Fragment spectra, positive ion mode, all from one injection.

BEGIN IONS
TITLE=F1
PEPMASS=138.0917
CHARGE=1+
52.075 1
60.006 1
67.054 2 C5H7+ (loss of C3H5NO)
81.034 2 C5H5O+ (loss of C3H7N)
81.070 2 C6H9+ (loss of C2H3NO)
82.029 2 C4H4NO+ (loss of C4H8)
82.065 1 C5H8N+ (loss of C3H4O)
91.054 2 C7H7+ (loss of CH5NO)
93.070 3 C7H9+ (loss of CH3NO)
95.086 6 C7H11+ (loss of HNCO)
96.045 15 C5H6NO+ (loss of C3H6)
109.052 2 C6H7NO+•
110.060 1 C6H8NO+ (loss of C2H4)
110.097 14 C7H12N+ (loss of CO)
120.082 1 C8H10N+ (loss of H2O)
123.068 6 C7H9NO+•
138.092 100 C8H12NO+ (precursor)
END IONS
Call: Composition C8H12NO+; not identified further. tR 186 s.

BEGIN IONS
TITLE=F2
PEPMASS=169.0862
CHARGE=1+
69.034 3
70.065 7
79.055 4 C6H7+ (loss of C3H6O3)
81.070 34 C6H9+ (loss of C3H4O3)
86.097 4
95.086 9 C7H11+ (loss of C2H2O3)
98.060 4
99.055 3
99.081 4 C6H11O+ (loss of C3H2O2)
107.086 4 C8H11+ (loss of CH2O3)
109.065 100 C7H9O+ (loss of C2H4O2)
109.101 5
110.008 3
110.068 5
111.044 27 C6H7O2+ (loss of C3H6O)
111.081 3
123.081 46 C8H11O+ (loss of CH2O2)
123.117 4
126.128 3
127.076 12 C7H11O2+ (loss of C2H2O)
128.019 4
141.091 4
146.030 3
151.037 3
151.076 5 C9H11O2+ (loss of H2O)
151.112 4
152.107 3
169.088 21 C9H13O3+ (precursor)
END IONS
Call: Composition C9H13O3+; not identified further. tR 184 s.

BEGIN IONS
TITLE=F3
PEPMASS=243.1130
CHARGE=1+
70.065 3 C4H8N+
91.054 1 C7H7+
91.897 1
97.065 3 C6H9O+
109.102 1
120.081 1 C8H10N+
123.081 2 C8H11O+
148.112 2
169.086 2
169.851 2
182.876 1
187.087 3 C11H11N2O+ (loss of C3H4O)
197.166 2
198.092 2 C13H12NO+ (loss of CH3NO)
199.087 6 C12H11N2O+ (loss of C2H4O)
201.103 2 C12H13N2O+ (loss of C2H2O)
215.118 4 C13H15N2O+ (loss of CO)
225.138 3
227.082 2 C13H11N2O2+ (loss of CH4)
243.113 100 C14H15N2O2+ (precursor)
END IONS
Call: Composition C14H15N2O2+; not identified further. Class: Carboxylic acids and derivatives. tR 187 s.

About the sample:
Source: Homo sapiens
Acquired on: Q Exactive
Material: tooth crown (enamel and dentin)
Treatment: hydrogen peroxide bleaching
Method: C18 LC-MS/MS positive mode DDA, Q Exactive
Data set: phase 3 300 human teeth samples
MassIVE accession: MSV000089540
